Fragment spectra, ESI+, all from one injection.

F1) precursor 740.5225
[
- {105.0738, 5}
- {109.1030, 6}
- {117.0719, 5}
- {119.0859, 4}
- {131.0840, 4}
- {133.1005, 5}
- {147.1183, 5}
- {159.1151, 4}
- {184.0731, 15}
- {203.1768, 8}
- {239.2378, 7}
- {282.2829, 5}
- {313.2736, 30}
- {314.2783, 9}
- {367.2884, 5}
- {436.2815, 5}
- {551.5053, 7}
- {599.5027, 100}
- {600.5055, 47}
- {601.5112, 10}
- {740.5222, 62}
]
Peaks explained: 599.5027 C39H67O4+, 313.2736 C19H37O3+, 239.2378 C16H31O+. Ion formula C41H75NO8P+; adduct and structure open. Class: Glycerophospholipids. Estimated probability 1.00. Retention 13.6 min.

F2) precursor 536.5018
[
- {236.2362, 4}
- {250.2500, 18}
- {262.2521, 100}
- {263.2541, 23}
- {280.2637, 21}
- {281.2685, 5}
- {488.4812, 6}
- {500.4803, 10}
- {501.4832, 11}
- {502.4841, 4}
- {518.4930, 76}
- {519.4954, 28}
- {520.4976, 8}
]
Main product ions: 518.4930 C34H64NO2+, 500.4803 C34H62NO+, 280.2637 C18H34NO+, 262.2521 C18H32N+. Ion C34H66NO3+, likely [M+H]+ of C34H65NO3; structure open. Class: Sphingolipids. Estimated probability 1.00. Retention 13.3 min.

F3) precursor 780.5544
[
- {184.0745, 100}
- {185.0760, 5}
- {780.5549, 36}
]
Ion C44H79NO8P+, likely [M+H]+ of C44H78NO8P; structure open. Estimated probability 1.00. Retention 13.6 min.

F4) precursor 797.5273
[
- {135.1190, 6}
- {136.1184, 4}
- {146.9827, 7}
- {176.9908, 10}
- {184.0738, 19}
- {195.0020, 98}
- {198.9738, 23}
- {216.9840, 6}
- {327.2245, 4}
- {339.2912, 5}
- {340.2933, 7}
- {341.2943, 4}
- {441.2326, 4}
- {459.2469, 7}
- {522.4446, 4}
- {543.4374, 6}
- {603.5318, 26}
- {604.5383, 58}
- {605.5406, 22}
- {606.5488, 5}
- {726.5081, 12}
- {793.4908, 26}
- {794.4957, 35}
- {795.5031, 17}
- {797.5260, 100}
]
Fragment formulas: 339.2912 C21H39O3+, 195.0020 C3H9NaO6P+. Ion C42H79NaO10P+, likely [M+Na]+ of C42H79O10P; structure open. Estimated probability 0.91. Retention 13.3 min.

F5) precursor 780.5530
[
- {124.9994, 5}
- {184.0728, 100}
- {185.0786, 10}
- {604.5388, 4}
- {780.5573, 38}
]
Fragments are those of a phosphatidylcholine. Mass fits PC 36:5, C44H78NO8P, as [M+H]+. Retention 13.5 min.

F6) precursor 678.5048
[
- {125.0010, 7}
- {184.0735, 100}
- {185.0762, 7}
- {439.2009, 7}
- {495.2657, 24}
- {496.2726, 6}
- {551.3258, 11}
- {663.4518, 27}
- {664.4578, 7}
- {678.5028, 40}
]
PC 28:0, C36H72NO8P, [M+H]+; phosphatidylcholine by its class-specific fragments. Retention 13.2 min.

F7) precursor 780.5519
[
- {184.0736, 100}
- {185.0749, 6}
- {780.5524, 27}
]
Ion C44H79NO8P+, likely [M+H]+ of C44H78NO8P; structure open. Estimated probability 0.98. Retention 13.6 min.

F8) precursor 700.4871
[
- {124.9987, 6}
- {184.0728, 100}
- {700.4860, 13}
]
Ion C38H71NO8P+, likely [M+H]+ of C38H70NO8P; structure open. Class: Glycerophospholipids. Estimated probability 0.98. Retention 13.4 min.

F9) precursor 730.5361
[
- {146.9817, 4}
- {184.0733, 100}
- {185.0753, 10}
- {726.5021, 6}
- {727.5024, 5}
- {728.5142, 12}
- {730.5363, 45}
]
Ion C40H77NO8P+, likely [M+H]+ of C40H76NO8P; structure open. Estimated probability 0.98. Retention 13.4 min.

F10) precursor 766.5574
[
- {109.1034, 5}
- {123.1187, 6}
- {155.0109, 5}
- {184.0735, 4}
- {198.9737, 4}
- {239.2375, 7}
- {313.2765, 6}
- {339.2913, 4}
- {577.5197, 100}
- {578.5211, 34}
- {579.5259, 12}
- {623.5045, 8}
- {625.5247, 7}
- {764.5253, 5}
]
Fragments: 577.5197 C37H69O4+, 339.2913 C21H39O3+, 239.2375 C16H31O+, 155.0109 C3H8O5P+. PG 34:1, C40H77O10P, [M+NH4]+; phosphatidylglycerol (or its isomer BMP) by its class-specific fragments. Sum composition; the individual chains are not resolved. Retention 13.5 min.

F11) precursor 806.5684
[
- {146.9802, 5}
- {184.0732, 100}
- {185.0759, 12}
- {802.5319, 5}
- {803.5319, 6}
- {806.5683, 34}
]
Ion C46H81NO8P+, likely [M+H]+ of C46H80NO8P; structure open. Estimated probability 0.91. Retention 13.2 min.

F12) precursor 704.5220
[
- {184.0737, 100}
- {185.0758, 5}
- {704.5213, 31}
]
Lipid: PC 30:1 (C38H74NO8P, [M+H]+). Only the total of carbons and double bonds is known. Retention 13.4 min.

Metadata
Sample origin: Homo sapiens
Acquired on: maXis
Study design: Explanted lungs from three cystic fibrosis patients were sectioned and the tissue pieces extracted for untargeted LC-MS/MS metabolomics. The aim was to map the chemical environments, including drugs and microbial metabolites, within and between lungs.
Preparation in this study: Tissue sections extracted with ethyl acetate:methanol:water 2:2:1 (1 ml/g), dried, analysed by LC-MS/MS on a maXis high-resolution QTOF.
Clinical group: cystic fibrosis
Material: lung tissue
Extract: ethyl acetate:methanol:water 2:2:1
Dataset: Cystic Fibrosis Human lung tissue
